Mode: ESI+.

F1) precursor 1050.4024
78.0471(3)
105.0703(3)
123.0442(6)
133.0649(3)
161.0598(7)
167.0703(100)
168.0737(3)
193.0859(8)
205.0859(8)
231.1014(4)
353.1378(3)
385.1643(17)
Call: Not annotated. CE 27.5.

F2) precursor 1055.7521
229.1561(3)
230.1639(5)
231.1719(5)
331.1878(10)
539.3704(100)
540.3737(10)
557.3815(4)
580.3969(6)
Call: No confident match or formula. CE 27.5.

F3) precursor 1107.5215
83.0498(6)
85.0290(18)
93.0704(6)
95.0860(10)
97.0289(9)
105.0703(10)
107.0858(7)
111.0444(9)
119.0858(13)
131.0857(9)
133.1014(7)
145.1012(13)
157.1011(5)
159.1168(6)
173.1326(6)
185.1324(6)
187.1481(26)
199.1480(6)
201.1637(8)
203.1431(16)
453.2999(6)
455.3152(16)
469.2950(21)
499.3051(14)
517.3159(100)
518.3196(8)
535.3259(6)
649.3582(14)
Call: Ion C52H83O25+, likely [M+H]+ of C52H82O25; structure open. CE 27.5.
Possible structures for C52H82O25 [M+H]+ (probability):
  10% CC1OC(OC2C(OC(=O)C34CCC(C)(C)CC3C3=CCC5C6(C)CC(O)C(OC7OC(CO)C(O)C(O)C7O)C(CO)(C(=O)O)C6CCC5(C)C3(C)CC4O)OCC(O)C2O)C(O)C(O)C1OC1OCC(O)C(O)C1O
  90% not listed
Peaks:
  83.0498 = C5H7O+
  85.0290 = C4H5O2+
  93.0704 = C7H9+
  95.0860 = C7H11+
  97.0289 = C5H5O2+
  105.0703 = C8H9+
  107.0858 = C8H11+
  111.0444 = C6H7O2+
  119.0858 = C9H11+
  131.0857 = C10H11+
  133.1014 = C10H13+
  145.1012 = C11H13+
  157.1011 = C12H13+
  159.1168 = C12H15+
  173.1326 = C13H17+
  185.1324 = C14H17+
  187.1481 = C14H19+
  199.1480 = C15H19+
  201.1637 = C15H21+
  203.1431 = C14H19O+
  453.2999 = C29H41O4+
  455.3152 = C29H43O4+
  469.2950 = C29H41O5+
  499.3051 = C30H43O6+
  517.3159 = C30H45O7+
  649.3582 = C35H53O11+

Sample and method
Organism listed for the study: Platycodon grandiflorus
MS platform: Q Exactive
Title: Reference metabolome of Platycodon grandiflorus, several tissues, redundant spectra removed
